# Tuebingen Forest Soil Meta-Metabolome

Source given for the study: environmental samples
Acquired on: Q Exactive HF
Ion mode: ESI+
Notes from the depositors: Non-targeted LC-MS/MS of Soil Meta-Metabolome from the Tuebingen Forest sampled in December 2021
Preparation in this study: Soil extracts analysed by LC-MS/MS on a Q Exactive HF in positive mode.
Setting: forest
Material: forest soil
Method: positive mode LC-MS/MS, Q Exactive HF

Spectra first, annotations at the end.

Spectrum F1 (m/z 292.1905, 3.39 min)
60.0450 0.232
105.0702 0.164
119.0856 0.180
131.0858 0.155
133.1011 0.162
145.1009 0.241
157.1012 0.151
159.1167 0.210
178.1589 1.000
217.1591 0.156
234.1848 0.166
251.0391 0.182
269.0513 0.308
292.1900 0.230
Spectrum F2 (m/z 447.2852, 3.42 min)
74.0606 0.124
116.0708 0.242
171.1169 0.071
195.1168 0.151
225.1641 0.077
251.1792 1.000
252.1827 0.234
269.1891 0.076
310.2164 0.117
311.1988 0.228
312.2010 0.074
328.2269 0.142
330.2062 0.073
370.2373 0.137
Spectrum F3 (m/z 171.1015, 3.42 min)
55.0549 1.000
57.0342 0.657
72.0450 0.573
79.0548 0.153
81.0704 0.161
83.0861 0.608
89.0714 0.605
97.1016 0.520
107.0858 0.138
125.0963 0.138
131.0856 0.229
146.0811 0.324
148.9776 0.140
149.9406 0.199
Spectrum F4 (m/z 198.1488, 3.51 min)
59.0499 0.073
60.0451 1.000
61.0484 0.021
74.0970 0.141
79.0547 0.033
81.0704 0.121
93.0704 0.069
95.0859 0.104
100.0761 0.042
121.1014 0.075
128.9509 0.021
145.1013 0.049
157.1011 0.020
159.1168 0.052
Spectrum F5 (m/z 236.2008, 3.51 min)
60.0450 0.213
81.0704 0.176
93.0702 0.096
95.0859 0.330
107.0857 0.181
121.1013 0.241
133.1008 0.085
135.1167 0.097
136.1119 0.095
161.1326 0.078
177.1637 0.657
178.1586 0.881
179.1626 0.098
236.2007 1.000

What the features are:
F1 (292.1905): Composition C17H26NO3+; not identified further. Confidence 0.95.
Peak assignments: 60.0450 C2H6NO+; 105.0702 C8H9+; 119.0856 C9H11+; 178.1589 C12H20N+; 217.1591 C15H21O+ (loss of C2H5NO2); 234.1848 C15H24NO+ (loss of C2H2O2); 292.1900 C17H26NO3+ precursor
F2 (447.2852): Ion C25H39N2O5+; neutral C25H38N2O5, RDBE 8; structure open.
Peak assignments: 74.0606 C3H8NO+; 116.0708 C5H10NO2+; 195.1168 C15H15+; 225.1641 C17H21+; 251.1792 C19H23+; 310.2164 C21H28NO+; 328.2269 C21H30NO2+; 330.2062 C20H28NO3+; 370.2373 C23H32NO3+ (loss of C2H7NO2)
F3 (171.1015): Composition C9H15O3+; not identified further. Confidence 1.00.
Peak assignments: 55.0549 C4H7+; 57.0342 C3H5O+; 79.0548 C6H7+ (loss of C3H8O3); 81.0704 C6H9+ (loss of C3H6O3); 83.0861 C6H11+ (loss of C3H4O3); 97.1016 C7H13+ (loss of C2H2O3); 107.0858 C8H11+ (loss of CH2O2 + H2O); 125.0963 C8H13O+ (loss of CH2O2)
F4 (198.1488): Composition C11H20NO2+; not identified further. Confidence 0.97.
Peak assignments: 59.0499 C3H7O+; 60.0451 C2H6NO+; 74.0970 C4H12N+; 81.0704 C6H9+; 93.0704 C7H9+; 95.0859 C7H11+; 100.0761 C5H10NO+ (loss of C6H10O)
F5 (236.2008): Composition C15H26NO+; not identified further.
Peak assignments: 60.0450 C2H6NO+; 81.0704 C6H9+; 93.0702 C7H9+; 95.0859 C7H11+; 107.0857 C8H11+; 136.1119 C9H14N+; 177.1637 C13H21+ (loss of C2H5NO); 178.1586 C12H20N+ (loss of C3H6O); 236.2007 C15H26NO+ precursor
